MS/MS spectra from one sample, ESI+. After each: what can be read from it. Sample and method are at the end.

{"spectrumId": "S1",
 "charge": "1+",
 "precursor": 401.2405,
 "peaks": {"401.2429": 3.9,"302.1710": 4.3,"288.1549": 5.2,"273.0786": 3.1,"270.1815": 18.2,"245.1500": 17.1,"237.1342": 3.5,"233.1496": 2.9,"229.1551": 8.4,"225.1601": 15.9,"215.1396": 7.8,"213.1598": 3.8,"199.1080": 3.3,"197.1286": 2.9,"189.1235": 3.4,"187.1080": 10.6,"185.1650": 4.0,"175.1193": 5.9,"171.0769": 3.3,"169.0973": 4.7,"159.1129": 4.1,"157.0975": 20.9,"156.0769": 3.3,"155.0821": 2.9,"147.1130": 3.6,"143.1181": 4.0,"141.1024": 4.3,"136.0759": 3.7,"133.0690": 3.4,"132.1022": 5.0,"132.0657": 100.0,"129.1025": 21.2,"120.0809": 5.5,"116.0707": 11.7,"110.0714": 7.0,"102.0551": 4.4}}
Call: Likely formula C18H32N4O6 ([M+H]+, ion C18H33N4O6+). Confidence 0.96. tR 117 s.
Peak assignments: 401.2429 C18H33N4O6+ precursor | 302.1710 C13H24N3O5+ | 288.1549 C12H22N3O5+ | 270.1815 C13H24N3O3+ | 245.1500 C11H21N2O4+ | 229.1551 C11H21N2O3+ | 225.1601 C12H21N2O2+ | 215.1396 C10H19N2O3+ | 187.1080 C8H15N2O3+ | 175.1193 C6H15N4O2+ | 169.0973 C8H13N2O2+ | 159.1129 C7H15N2O2+ | 157.0975 C7H13N2O2+ | 141.1024 C7H13N2O+ | 132.1022 C6H14NO2+ | 132.0657 C5H10NO3+ | 116.0707 C5H10NO2+ | 110.0714 C5H8N3+ | 102.0551 C4H8NO2+

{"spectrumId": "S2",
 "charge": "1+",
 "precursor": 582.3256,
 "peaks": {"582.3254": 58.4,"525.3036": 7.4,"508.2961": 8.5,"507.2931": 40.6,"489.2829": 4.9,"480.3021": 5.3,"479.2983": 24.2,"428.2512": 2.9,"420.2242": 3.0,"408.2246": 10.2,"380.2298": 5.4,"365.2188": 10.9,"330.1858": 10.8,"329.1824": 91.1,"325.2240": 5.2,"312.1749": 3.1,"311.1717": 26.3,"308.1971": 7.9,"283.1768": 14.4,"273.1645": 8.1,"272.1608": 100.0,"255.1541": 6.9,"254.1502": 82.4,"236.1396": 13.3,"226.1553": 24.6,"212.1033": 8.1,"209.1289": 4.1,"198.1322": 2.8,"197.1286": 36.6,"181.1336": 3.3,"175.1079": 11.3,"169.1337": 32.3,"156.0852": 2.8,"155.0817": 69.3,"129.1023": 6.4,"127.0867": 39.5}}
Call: Likely formula C26H43N7O8 ([M+H]+, ion C26H44N7O8+). Confidence 0.92. tR 119 s.
Peak assignments: 582.3254 C26H44N7O8+ precursor | 525.3036 C24H41N6O7+ | 507.2931 C24H39N6O6+ | 489.2829 C24H37N6O5+ | 479.2983 C23H39N6O5+ | 408.2246 C19H30N5O5+ | 329.1824 C14H25N4O5+ | 325.2240 C16H29N4O3+ | 311.1717 C14H23N4O4+ | 308.1971 C16H26N3O3+ | 283.1768 C13H23N4O3+ | 272.1608 C12H22N3O4+ | 254.1502 C12H20N3O3+ | 236.1396 C12H18N3O2+ | 226.1553 C11H20N3O2+ | 212.1033 C9H14N3O3+ | 209.1289 C11H17N2O2+ | 197.1286 C10H17N2O2+ | 175.1079 C7H15N2O3+ | 169.1337 C9H17N2O+ | 155.0817 C7H11N2O2+ | 127.0867 C6H11N2O+

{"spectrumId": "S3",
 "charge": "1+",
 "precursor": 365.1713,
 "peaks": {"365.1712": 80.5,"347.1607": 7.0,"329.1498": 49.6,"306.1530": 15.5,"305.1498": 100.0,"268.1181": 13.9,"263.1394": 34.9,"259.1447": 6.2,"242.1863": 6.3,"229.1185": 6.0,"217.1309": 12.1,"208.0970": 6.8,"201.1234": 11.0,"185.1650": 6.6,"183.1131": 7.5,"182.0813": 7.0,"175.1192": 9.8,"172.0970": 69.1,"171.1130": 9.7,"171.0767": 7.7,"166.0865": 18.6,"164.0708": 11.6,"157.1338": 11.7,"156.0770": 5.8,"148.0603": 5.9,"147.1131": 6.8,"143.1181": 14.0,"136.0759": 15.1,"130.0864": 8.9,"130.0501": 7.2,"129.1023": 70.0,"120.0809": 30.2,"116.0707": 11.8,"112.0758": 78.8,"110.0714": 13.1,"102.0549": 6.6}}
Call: Composition C18H25N2O6+; not identified further. Confidence 0.94. tR 119 s.
Peak assignments: 365.1712 C18H25N2O6+ precursor | 347.1607 C18H23N2O5+ | 329.1498 C18H21N2O4+ | 305.1498 C16H21N2O4+ | 268.1181 C13H18NO5+ | 263.1394 C14H19N2O3+ | 259.1447 C15H19N2O2+ | 229.1185 C10H17N2O4+ | 208.0970 C11H14NO3+ | 201.1234 C9H17N2O3+ | 185.1650 C10H21N2O+ | 183.1131 C9H15N2O2+ | 182.0813 C9H12NO3+ | 172.0970 C8H14NO3+ | 171.1130 C8H15N2O2+ | 171.0767 C7H11N2O3+ | 166.0865 C9H12NO2+ | 164.0708 C9H10NO2+ | 157.1338 C8H17N2O+ | 148.0603 C5H10NO4+ | 147.1131 C6H15N2O2+ | 143.1181 C7H15N2O+ | 136.0759 C8H10NO+ | 130.0864 C6H12NO2+ | 130.0501 C5H8NO3+ | 116.0707 C5H10NO2+ | 112.0758 C6H10NO+ | 102.0549 C4H8NO2+

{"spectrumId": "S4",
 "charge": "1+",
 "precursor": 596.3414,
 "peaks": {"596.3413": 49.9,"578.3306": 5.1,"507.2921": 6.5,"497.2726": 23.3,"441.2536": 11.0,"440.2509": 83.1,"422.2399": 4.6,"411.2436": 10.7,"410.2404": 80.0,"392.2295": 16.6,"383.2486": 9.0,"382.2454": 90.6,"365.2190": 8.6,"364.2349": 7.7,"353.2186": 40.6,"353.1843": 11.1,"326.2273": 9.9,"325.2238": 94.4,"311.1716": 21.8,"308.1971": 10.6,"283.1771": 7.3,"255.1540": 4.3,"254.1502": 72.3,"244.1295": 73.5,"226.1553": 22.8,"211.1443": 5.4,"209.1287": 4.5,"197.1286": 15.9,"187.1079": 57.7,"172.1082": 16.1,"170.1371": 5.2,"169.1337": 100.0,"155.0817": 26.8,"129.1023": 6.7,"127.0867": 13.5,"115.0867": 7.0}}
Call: Likely formula C27H45N7O8 ([M+H]+, ion C27H46N7O8+). Class: Polypeptides. Confidence 0.96. tR 120 s.
Candidates for C27H45N7O8 [M+H]+, with the chance of each: 0.13 CC(NC(=O)C1CCCN1C(=O)CNC(=O)C(NC(=O)C1CCCN1C(=O)CNC(=O)C(N)C(C)C)C(C)C)C(=O)O (in silico) | 0.87 other
Peak assignments: 596.3413 C27H46N7O8+ precursor | 578.3306 C27H44N7O7+ | 507.2921 C24H39N6O6+ | 497.2726 C22H37N6O7+ | 440.2509 C20H34N5O6+ | 422.2399 C20H32N5O5+ | 410.2404 C19H32N5O5+ | 365.2190 C18H29N4O4+ | 364.2349 C18H30N5O3+ | 353.1843 C18H27NO6+• | 325.2238 C16H29N4O3+ | 308.1971 C16H26N3O3+ | 283.1771 C13H23N4O3+ | 254.1502 C12H20N3O3+ | 244.1295 C10H18N3O4+ | 226.1553 C11H20N3O2+ | 211.1443 C11H19N2O2+ | 209.1287 C11H17N2O2+ | 197.1286 C10H17N2O2+ | 187.1079 C8H15N2O3+ | 172.1082 C7H14N3O2+ | 169.1337 C9H17N2O+ | 155.0817 C7H11N2O2+ | 127.0867 C6H11N2O+ | 115.0867 C5H11N2O+

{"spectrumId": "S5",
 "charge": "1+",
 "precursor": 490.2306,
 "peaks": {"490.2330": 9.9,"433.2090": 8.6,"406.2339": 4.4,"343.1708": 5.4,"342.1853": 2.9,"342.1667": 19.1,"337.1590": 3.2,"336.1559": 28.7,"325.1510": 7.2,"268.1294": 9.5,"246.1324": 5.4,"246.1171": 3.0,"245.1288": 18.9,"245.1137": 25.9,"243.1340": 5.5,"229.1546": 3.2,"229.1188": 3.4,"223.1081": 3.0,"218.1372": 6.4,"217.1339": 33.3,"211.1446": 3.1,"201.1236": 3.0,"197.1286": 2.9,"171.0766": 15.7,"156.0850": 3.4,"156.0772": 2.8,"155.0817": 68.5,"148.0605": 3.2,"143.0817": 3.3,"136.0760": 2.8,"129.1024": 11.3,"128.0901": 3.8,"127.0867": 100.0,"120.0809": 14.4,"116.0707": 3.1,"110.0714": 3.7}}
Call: Likely formula C23H31N5O7 ([M+H]+, ion C23H32N5O7+). Class: Polypeptides. Confidence 0.90. tR 121 s.
Peak assignments: 490.2330 C23H32N5O7+ precursor | 433.2090 C21H29N4O6+ | 406.2339 C21H32N3O5+ | 342.1667 C15H24N3O6+ | 336.1559 C16H22N3O5+ | 325.1510 C14H21N4O5+ | 268.1294 C12H18N3O4+ | 245.1288 C14H17N2O2+ | 245.1137 C10H17N2O5+ | 243.1340 C11H19N2O4+ | 217.1339 C13H17N2O+ | 171.0766 C7H11N2O3+ | 155.0817 C7H11N2O2+ | 127.0867 C6H11N2O+

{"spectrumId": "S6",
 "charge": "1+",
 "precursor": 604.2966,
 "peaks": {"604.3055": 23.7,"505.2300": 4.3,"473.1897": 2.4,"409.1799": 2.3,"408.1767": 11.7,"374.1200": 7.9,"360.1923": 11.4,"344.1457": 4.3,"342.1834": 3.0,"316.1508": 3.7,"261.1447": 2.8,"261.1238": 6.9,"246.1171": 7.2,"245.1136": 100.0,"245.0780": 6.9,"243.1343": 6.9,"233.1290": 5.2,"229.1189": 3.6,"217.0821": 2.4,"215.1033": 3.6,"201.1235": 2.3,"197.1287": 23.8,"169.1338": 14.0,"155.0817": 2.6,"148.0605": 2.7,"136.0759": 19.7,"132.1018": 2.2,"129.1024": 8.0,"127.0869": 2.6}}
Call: Likely formula C29H41N5O9 ([M+H]+, ion C29H42N5O9+). Confidence 0.98. tR 122 s.
Candidates for C29H41N5O9 [M+H]+, with the chance of each: 0.22 CC(C)C(N)C(=O)N1CCCC1C(=O)NC(Cc1ccc(O)cc1)C(=O)N1CCCC1C(=O)NC(CCC(=O)O)C(=O)O (in silico) | 0.78 other
Peak assignments: 505.2300 C24H33N4O8+ | 408.1767 C19H26N3O7+ | 374.1200 C14H20N3O9+ | 360.1923 C19H26N3O4+ | 344.1457 C14H22N3O7+ | 261.1238 C14H17N2O3+ | 245.1136 C10H17N2O5+ | 245.0780 C9H13N2O6+ | 243.1343 C11H19N2O4+ | 233.1290 C13H17N2O2+ | 197.1287 C10H17N2O2+ | 169.1338 C9H17N2O+ | 136.0759 C8H10NO+

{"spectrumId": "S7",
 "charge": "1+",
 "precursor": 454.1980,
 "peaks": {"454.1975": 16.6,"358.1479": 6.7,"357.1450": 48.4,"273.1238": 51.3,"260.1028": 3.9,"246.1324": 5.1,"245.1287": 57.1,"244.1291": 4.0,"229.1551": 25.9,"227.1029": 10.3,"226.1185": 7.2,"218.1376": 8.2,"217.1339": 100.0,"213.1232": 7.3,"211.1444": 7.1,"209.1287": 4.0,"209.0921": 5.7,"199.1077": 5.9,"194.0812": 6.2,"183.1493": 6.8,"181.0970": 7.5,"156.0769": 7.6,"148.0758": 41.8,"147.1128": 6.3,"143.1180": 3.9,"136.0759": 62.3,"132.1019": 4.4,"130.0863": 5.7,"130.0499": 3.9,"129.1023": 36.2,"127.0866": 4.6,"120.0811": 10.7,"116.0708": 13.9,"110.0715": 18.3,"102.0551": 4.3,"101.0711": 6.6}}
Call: Likely formula C24H27N3O6 ([M+H]+, ion C24H28N3O6+). Class: Carboxylic acids and derivatives. Confidence 0.95. tR 123 s.
Peak assignments: 454.1975 C24H28N3O6+ precursor | 357.1450 C19H21N2O5+ | 273.1238 C15H17N2O3+ | 245.1287 C14H17N2O2+ | 244.1291 C10H18N3O4+ | 229.1551 C11H21N2O3+ | 227.1029 C10H15N2O4+ | 226.1185 C10H16N3O3+ | 217.1339 C13H17N2O+ | 213.1232 C10H17N2O3+ | 211.1444 C11H19N2O2+ | 209.0921 C10H13N2O3+ | 199.1077 C9H15N2O3+ | 194.0812 C10H12NO3+ | 183.1493 C10H19N2O+ | 181.0970 C9H13N2O2+ | 156.0769 C6H10N3O2+ | 148.0758 C9H10NO+ | 147.1128 C6H15N2O2+ | 136.0759 C8H10NO+ | 132.1019 C6H14NO2+ | 130.0863 C6H12NO2+ | 127.0866 C6H11N2O+ | 116.0708 C5H10NO2+ | 110.0715 C5H8N3+ | 102.0551 C4H8NO2+ | 101.0711 C4H9N2O+

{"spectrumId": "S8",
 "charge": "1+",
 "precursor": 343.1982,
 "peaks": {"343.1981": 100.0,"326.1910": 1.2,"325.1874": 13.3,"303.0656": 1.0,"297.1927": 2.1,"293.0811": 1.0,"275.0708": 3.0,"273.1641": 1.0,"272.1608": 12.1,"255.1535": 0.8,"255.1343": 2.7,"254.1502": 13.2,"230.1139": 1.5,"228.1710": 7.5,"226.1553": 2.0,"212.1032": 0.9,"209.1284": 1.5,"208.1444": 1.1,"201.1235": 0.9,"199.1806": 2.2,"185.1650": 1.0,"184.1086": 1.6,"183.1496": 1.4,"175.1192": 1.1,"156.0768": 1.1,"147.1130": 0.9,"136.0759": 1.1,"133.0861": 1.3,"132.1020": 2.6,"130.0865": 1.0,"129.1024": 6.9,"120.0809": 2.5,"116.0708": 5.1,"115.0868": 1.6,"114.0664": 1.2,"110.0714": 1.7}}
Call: Ion formula probably C15H27N4O5+. Confidence 0.81. tR 126 s.
Peak assignments: 343.1981 C15H27N4O5+ precursor | 325.1874 C15H25N4O4+ | 297.1927 C14H25N4O3+ | 272.1608 C12H22N3O4+ | 255.1343 C12H19N2O4+ | 254.1502 C12H20N3O3+ | 230.1139 C9H16N3O4+ | 228.1710 C11H22N3O2+ | 226.1553 C11H20N3O2+ | 212.1032 C9H14N3O3+ | 209.1284 C11H17N2O2+ | 208.1444 C11H18N3O+ | 201.1235 C9H17N2O3+ | 199.1806 C11H23N2O+ | 185.1650 C10H21N2O+ | 184.1086 C8H14N3O2+ | 183.1496 C10H19N2O+ | 175.1192 C6H15N4O2+ | 156.0768 C6H10N3O2+ | 147.1130 C6H15N2O2+ | 136.0759 C8H10NO+ | 133.0861 C6H13O3+ | 132.1020 C6H14NO2+ | 130.0865 C6H12NO2+ | 116.0708 C5H10NO2+ | 115.0868 C5H11N2O+ | 114.0664 C4H8N3O+ | 110.0714 C5H8N3+

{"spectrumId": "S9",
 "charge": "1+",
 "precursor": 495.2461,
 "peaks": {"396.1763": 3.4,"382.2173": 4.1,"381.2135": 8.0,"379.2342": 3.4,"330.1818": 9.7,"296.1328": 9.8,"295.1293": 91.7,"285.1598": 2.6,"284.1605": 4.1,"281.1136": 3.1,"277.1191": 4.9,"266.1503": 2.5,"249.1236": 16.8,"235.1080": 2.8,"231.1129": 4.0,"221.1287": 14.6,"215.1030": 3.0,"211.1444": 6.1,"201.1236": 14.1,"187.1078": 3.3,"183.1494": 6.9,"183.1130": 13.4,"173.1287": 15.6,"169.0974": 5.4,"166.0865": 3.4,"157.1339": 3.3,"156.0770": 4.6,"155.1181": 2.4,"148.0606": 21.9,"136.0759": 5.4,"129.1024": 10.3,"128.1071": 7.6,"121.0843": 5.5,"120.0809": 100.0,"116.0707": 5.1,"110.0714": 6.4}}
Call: Likely formula C23H34N4O8 ([M+H]+, ion C23H35N4O8+). Class: Polypeptides. Confidence 1.00. tR 126 s.
Peak assignments: 381.2135 C18H29N4O5+ | 330.1818 C18H24N3O3+ | 295.1293 C14H19N2O5+ | 284.1605 C13H22N3O4+ | 277.1191 C14H17N2O4+ | 249.1236 C13H17N2O3+ | 221.1287 C12H17N2O2+ | 211.1444 C11H19N2O2+ | 201.1236 C9H17N2O3+ | 183.1494 C10H19N2O+ | 183.1130 C9H15N2O2+ | 173.1287 C8H17N2O2+ | 169.0974 C8H13N2O2+ | 156.0770 C6H10N3O2+ | 148.0606 C5H10NO4+ | 136.0759 C8H10NO+ | 128.1071 C7H14NO+ | 116.0707 C5H10NO2+ | 110.0714 C5H8N3+

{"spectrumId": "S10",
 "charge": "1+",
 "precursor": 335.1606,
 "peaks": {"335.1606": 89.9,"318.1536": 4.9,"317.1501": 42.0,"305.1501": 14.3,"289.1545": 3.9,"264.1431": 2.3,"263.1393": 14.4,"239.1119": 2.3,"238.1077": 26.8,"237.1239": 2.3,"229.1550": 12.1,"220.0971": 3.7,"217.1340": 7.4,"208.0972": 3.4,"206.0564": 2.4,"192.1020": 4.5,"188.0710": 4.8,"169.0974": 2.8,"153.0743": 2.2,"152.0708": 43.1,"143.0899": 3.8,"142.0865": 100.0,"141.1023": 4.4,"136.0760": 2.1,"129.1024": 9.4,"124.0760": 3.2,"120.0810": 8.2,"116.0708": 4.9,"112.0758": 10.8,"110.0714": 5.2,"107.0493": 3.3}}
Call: Likely formula C17H22N2O5 ([M+H]+, ion C17H23N2O5+). Confidence 0.98. tR 126 s.
Peak assignments: 335.1606 C17H23N2O5+ precursor | 317.1501 C17H21N2O4+ | 305.1501 C16H21N2O4+ | 263.1393 C14H19N2O3+ | 238.1077 C12H16NO4+ | 217.1340 C13H17N2O+ | 192.1020 C11H14NO2+ | 188.0710 C11H10NO2+ | 152.0708 C8H10NO2+ | 142.0865 C7H12NO2+ | 141.1023 C7H13N2O+ | 116.0708 C5H10NO2+ | 112.0758 C6H10NO+

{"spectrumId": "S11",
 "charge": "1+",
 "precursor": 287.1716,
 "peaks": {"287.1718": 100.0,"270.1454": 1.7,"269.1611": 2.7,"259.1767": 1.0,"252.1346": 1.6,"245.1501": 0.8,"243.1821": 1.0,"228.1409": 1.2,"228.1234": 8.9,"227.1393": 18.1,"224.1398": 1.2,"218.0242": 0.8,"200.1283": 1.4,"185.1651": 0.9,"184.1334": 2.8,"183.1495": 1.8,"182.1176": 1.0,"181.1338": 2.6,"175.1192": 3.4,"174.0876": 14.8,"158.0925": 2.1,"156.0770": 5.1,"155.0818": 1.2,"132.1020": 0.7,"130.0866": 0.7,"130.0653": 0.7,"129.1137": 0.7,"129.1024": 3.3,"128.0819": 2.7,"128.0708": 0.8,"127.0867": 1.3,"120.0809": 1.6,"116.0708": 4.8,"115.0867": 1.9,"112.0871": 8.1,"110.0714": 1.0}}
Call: Likely formula C12H22N4O4 ([M+H]+, ion C12H23N4O4+). Confidence 0.98. tR 127 s.
Peak assignments: 287.1718 C12H23N4O4+ precursor | 270.1454 C12H20N3O4+ | 269.1611 C12H21N4O3+ | 259.1767 C11H23N4O3+ | 252.1346 C12H18N3O3+ | 245.1501 C11H21N2O4+ | 243.1821 C11H23N4O2+ | 228.1234 C11H18NO4+ | 227.1393 C11H19N2O3+ | 224.1398 C11H18N3O2+ | 200.1283 C10H18NO3+ | 185.1651 C10H21N2O+ | 184.1334 C10H18NO2+ | 183.1495 C10H19N2O+ | 182.1176 C10H16NO2+ | 181.1338 C10H17N2O+ | 175.1192 C6H15N4O2+ | 174.0876 C6H12N3O3+ | 158.0925 C6H12N3O2+ | 156.0770 C6H10N3O2+ | 155.0818 C7H11N2O2+ | 132.1020 C6H14NO2+ | 128.0819 C5H10N3O+ | 128.0708 C6H10NO2+ | 127.0867 C6H11N2O+ | 116.0708 C5H10NO2+ | 115.0867 C5H11N2O+ | 112.0871 C5H10N3+ | 110.0714 C5H8N3+

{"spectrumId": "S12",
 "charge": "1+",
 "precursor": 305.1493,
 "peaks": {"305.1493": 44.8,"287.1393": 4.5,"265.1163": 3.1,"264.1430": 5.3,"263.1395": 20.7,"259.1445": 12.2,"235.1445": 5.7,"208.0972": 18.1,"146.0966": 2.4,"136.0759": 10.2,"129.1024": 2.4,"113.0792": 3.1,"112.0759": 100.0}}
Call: Likely formula C16H20N2O4 ([M+H]+, ion C16H21N2O4+). Confidence 0.75. tR 128 s.
Candidates for C16H20N2O4 [M+H]+, with the chance of each: 0.22 CC(=O)N1CCCC1C(=O)NC(Cc1ccccc1)C(=O)O | 0.78 other
Peak assignments: 305.1493 C16H21N2O4+ precursor | 287.1393 C16H19N2O3+ | 263.1395 C14H19N2O3+ | 259.1445 C15H19N2O2+ | 235.1445 C13H19N2O2+ | 208.0972 C11H14NO3+ | 136.0759 C8H10NO+ | 112.0759 C6H10NO+

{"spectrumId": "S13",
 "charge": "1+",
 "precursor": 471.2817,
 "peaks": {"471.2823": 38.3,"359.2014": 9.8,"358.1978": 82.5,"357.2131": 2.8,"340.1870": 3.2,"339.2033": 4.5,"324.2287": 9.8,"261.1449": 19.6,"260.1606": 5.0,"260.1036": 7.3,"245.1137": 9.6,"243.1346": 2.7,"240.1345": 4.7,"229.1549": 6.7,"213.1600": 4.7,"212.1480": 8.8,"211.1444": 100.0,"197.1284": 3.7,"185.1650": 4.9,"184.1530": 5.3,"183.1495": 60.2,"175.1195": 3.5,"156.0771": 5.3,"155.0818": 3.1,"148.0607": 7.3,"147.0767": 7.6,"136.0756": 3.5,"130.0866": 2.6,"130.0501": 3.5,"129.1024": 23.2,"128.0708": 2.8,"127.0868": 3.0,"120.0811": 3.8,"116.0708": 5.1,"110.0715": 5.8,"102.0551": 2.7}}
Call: Likely formula C22H38N4O7 ([M+H]+, ion C22H39N4O7+). Class: Polypeptides. Confidence 0.97. tR 128 s.
Peak assignments: 471.2823 C22H39N4O7+ precursor | 358.1978 C16H28N3O6+ | 339.2033 C16H27N4O4+ | 324.2287 C17H30N3O3+ | 261.1449 C11H21N2O5+ | 260.1606 C11H22N3O4+ | 245.1137 C10H17N2O5+ | 240.1345 C11H18N3O3+ | 229.1549 C11H21N2O3+ | 213.1600 C11H21N2O2+ | 211.1444 C11H19N2O2+ | 185.1650 C10H21N2O+ | 183.1495 C10H19N2O+ | 156.0771 C6H10N3O2+ | 148.0607 C5H10NO4+ | 147.0767 C5H11N2O3+ | 116.0708 C5H10NO2+ | 110.0715 C5H8N3+

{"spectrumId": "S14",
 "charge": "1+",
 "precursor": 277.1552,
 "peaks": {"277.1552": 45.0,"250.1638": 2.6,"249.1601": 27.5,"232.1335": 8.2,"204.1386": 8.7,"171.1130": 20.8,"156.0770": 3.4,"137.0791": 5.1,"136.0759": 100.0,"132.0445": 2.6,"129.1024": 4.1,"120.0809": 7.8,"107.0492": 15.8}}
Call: Composition C15H21N2O3+; not identified further. Confidence 1.00. tR 131 s.
Peak assignments: 277.1552 C15H21N2O3+ precursor | 249.1601 C14H21N2O2+ | 232.1335 C14H18NO2+ | 204.1386 C13H18NO+ | 171.1130 C8H15N2O2+ | 136.0759 C8H10NO+ | 107.0492 C7H7O+

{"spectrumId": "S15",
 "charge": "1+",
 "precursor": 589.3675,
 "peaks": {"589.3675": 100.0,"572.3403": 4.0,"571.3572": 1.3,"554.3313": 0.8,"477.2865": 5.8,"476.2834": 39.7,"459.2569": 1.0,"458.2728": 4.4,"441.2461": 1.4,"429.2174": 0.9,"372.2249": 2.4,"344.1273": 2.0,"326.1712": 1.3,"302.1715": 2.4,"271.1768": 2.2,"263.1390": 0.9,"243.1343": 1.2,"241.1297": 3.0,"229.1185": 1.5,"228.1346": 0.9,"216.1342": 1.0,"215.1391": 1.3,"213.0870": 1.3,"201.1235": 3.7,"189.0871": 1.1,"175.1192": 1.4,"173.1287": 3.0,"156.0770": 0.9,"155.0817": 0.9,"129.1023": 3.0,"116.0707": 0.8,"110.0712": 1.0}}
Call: Likely formula C25H48N8O8 ([M+H]+, ion C25H49N8O8+). Confidence 0.96. tR 132 s.
Peak assignments: 589.3675 C25H49N8O8+ precursor | 572.3403 C25H46N7O8+ | 476.2834 C19H38N7O7+ | 458.2728 C19H36N7O6+ | 372.2249 C16H30N5O5+ | 271.1768 C12H23N4O3+ | 241.1297 C10H17N4O3+ | 201.1235 C9H17N2O3+ | 173.1287 C8H17N2O2+

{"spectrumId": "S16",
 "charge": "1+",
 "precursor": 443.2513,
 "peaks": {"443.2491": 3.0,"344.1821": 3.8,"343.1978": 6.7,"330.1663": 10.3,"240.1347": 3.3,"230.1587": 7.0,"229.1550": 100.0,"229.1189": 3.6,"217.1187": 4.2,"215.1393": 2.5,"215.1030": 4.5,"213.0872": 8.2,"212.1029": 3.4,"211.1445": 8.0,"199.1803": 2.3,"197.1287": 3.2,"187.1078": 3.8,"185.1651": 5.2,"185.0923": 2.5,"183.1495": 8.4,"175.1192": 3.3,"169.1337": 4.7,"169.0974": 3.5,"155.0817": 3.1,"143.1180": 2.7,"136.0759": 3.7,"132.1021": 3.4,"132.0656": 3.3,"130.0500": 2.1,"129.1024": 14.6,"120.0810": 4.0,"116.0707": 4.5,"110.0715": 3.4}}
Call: Likely formula C20H34N4O7 ([M+H]+, ion C20H35N4O7+). Confidence 0.98. tR 133 s.
Peak assignments: 443.2491 C20H35N4O7+ precursor | 343.1978 C15H27N4O5+ | 330.1663 C14H24N3O6+ | 229.1550 C11H21N2O3+ | 217.1187 C9H17N2O4+ | 215.1030 C9H15N2O4+ | 213.0872 C9H13N2O4+ | 211.1445 C11H19N2O2+ | 185.1651 C10H21N2O+ | 183.1495 C10H19N2O+ | 169.1337 C9H17N2O+ | 116.0707 C5H10NO2+

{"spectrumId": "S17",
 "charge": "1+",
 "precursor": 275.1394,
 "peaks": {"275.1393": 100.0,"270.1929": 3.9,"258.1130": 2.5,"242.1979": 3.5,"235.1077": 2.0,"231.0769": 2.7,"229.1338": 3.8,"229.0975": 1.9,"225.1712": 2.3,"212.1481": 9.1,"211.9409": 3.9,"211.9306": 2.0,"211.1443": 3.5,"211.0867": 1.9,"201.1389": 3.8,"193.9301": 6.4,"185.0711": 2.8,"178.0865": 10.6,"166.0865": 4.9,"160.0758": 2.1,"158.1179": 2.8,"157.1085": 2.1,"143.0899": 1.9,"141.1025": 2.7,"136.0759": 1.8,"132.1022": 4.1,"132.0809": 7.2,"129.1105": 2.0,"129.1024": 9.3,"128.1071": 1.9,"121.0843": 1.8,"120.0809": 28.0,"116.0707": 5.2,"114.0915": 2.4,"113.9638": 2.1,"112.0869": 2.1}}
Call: Likely formula C15H18N2O3 ([M+H]+, ion C15H19N2O3+). Confidence 0.83. tR 135 s.
Candidates for C15H18N2O3 [M+H]+, with the chance of each: 0.10 O=C(O)C1CCCN1C(=O)C1Cc2ccccc2CN1 | 0.90 other
Peak assignments: 275.1393 C15H19N2O3+ precursor | 258.1130 C15H16NO3+ | 235.1077 C12H15N2O3+ | 231.0769 C12H11N2O3+ | 229.1338 C14H17N2O+ | 229.0975 C13H13N2O2+ | 211.0867 C13H11N2O+ | 201.1389 C13H17N2+ | 185.0711 C11H9N2O+ | 178.0865 C10H12NO2+ | 166.0865 C9H12NO2+ | 160.0758 C10H10NO+ | 141.1025 C7H13N2O+ | 136.0759 C8H10NO+ | 132.1022 C6H14NO2+ | 132.0809 C9H10N+ | 128.1071 C7H14NO+ | 116.0707 C5H10NO2+ | 114.0915 C6H12NO+

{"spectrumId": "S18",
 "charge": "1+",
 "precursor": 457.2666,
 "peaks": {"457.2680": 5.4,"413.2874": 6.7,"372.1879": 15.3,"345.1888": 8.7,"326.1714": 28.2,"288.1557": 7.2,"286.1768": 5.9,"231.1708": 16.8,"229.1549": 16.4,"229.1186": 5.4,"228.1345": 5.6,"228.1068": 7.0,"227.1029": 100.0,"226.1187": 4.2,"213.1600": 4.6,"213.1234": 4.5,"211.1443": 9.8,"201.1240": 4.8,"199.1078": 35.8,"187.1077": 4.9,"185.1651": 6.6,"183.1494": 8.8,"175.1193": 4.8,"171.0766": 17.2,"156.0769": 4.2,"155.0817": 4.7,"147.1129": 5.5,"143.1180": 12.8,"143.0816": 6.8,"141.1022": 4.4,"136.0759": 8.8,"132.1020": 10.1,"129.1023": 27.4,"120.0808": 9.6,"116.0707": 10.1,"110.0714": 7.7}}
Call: Likely formula C21H36N4O7 ([M+H]+, ion C21H37N4O7+). Confidence 0.94. tR 135 s.
Peak assignments: 457.2680 C21H37N4O7+ precursor | 326.1714 C15H24N3O5+ | 288.1557 C12H22N3O5+ | 286.1768 C13H24N3O4+ | 231.1708 C11H23N2O3+ | 229.1549 C11H21N2O3+ | 229.1186 C10H17N2O4+ | 228.1345 C10H18N3O3+ | 227.1029 C10H15N2O4+ | 226.1187 C10H16N3O3+ | 213.1600 C11H21N2O2+ | 213.1234 C10H17N2O3+ | 211.1443 C11H19N2O2+ | 201.1240 C9H17N2O3+ | 199.1078 C9H15N2O3+ | 187.1077 C8H15N2O3+ | 185.1651 C10H21N2O+ | 183.1494 C10H19N2O+ | 175.1193 C6H15N4O2+ | 171.0766 C7H11N2O3+ | 156.0769 C6H10N3O2+ | 155.0817 C7H11N2O2+ | 147.1129 C6H15N2O2+ | 143.1180 C7H15N2O+ | 143.0816 C6H11N2O2+ | 141.1022 C7H13N2O+ | 136.0759 C8H10NO+ | 132.1020 C6H14NO2+ | 116.0707 C5H10NO2+ | 110.0714 C5H8N3+

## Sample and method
Organism: Pseudomonas sp. GV034
Acquired on: Q Exactive
Study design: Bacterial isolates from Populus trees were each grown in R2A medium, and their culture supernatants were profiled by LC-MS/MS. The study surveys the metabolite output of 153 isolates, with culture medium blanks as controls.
Sample metadata: extract: methanol-water (1:1); method: C18 reverse phase, positive mode, Q Exactive; material: culture supernatant; medium: R2A; strain: Pseudomonas sp. GV034
Project: Populus trees 153 microbial isolates
Tags: Populus tree, Plant-microbiome
